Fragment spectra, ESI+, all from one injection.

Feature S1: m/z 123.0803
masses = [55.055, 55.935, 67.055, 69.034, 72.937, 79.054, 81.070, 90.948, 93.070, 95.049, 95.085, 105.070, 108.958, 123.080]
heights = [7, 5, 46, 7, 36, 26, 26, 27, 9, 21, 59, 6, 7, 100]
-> Ion formula C8H11O+; adduct and structure open. Elutes at 0.7 min.
Fragment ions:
  123.080 C8H11O+ precursor
  105.070 C8H9+ (H2O lost)
  95.085 C7H11+ (CO lost)
  95.049 C6H7O+ (C2H4 lost)
  93.070 C7H9+ (CH2O lost)
  81.070 C6H9+ (C2H2O lost)
  79.054 C6H7+ (C2H4O lost)
  69.034 C4H5O+ (C4H6 lost)
  67.055 C5H7+ (C3H4O lost)
  55.055 C4H7+ (C4H4O lost)

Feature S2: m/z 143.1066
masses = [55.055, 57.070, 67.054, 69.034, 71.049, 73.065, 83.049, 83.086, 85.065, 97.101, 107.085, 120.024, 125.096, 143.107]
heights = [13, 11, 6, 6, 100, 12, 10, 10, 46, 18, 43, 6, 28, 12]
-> Ion formula C8H15O2+; adduct and structure open. Elutes at 0.7 min.
Fragment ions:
  143.107 C8H15O2+ precursor
  125.096 C8H13O+ (H2O lost)
  107.085 C8H11+ (2 H2O lost)
  97.101 C7H13+ (CH2O2 lost)
  85.065 C5H9O+ (C3H6O lost)
  83.086 C6H11+ (C2H4O2 lost)
  83.049 C5H7O+ (C3H8O lost)
  73.065 C4H9O+ (C4H6O lost)
  71.049 C4H7O+ (C4H8O lost)
  69.034 C4H5O+ (C4H10O lost)
  67.054 C5H7+ (C3H8O2 lost)
  57.070 C4H9+ (C4H6O2 lost)
  55.055 C4H7+ (C4H8O2 lost)

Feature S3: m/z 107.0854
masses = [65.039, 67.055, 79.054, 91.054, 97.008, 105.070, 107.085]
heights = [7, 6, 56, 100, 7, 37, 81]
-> Ion formula C8H11+; adduct and structure open. Elutes at 0.7 min.
Fragment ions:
  107.085 C8H11+ precursor
  91.054 C7H7+ (CH4 lost)
  79.054 C6H7+ (C2H4 lost)
  67.055 C5H7+ (C3H4 lost)
  65.039 C5H5+ (C3H6 lost)

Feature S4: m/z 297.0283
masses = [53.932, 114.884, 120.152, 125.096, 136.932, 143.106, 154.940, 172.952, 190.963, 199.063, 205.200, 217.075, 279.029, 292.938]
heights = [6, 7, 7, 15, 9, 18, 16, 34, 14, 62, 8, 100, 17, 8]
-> No confident match or formula. Elutes at 0.8 min.

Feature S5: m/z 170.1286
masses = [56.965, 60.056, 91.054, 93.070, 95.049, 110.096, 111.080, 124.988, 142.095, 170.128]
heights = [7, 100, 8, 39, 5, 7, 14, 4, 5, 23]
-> Ion formula C8H16N3O+; adduct and structure open. Elutes at 0.8 min.
Fragment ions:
  170.128 C8H16N3O+ precursor
  111.080 C7H11O+ (CH5N3 lost)
  110.096 C7H12N+ (CH4N2O lost)
  95.049 C6H7O+ (C2H9N3 lost)
  93.070 C7H9+ (CH7N3O lost)
  91.054 C7H7+ (CH9N3O lost)

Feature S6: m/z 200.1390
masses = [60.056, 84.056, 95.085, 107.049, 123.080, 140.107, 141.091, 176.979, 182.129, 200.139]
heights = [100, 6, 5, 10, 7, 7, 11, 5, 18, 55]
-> Likely formula C9H17N3O2 ([M+H]+, ion C9H18N3O2+). Elutes at 0.9 min.
Fragment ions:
  200.139 C9H18N3O2+ precursor
  182.129 C9H16N3O+ (H2O lost)
  141.091 C8H13O2+ (CH5N3 lost)
  140.107 C8H14NO+ (CH4N2O lost)
  123.080 C8H11O+ (CH7N3O lost)
  107.049 C7H7O+ (C2H11N3O lost)
  95.085 C7H11+
  84.056 C3H6N3+

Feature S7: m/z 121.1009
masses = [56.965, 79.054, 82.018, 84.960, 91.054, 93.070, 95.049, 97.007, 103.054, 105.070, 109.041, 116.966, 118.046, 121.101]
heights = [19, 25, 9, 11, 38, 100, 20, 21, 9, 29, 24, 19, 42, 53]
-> Ion formula C9H13+; adduct and structure open. Elutes at 0.9 min.
Fragment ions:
  121.101 C9H13+ precursor
  105.070 C8H9+ (CH4 lost)
  93.070 C7H9+ (C2H4 lost)
  91.054 C7H7+ (C2H6 lost)
  79.054 C6H7+ (C3H6 lost)

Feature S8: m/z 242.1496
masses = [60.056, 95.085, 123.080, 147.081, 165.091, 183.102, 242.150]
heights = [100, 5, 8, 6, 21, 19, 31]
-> Likely formula C11H19N3O3 ([M+H]+, ion C11H20N3O3+). Elutes at 0.9 min.
Fragment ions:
  242.150 C11H20N3O3+ precursor
  183.102 C10H15O3+ (CH5N3 lost)
  165.091 C10H13O2+ (CH7N3O lost)
  147.081 C10H11O+ (CH9N3O2 lost)
  123.080 C8H11O+
  95.085 C7H11+

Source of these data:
Source given for the study: environmental samples
Acquired on: Q Exactive
Preparation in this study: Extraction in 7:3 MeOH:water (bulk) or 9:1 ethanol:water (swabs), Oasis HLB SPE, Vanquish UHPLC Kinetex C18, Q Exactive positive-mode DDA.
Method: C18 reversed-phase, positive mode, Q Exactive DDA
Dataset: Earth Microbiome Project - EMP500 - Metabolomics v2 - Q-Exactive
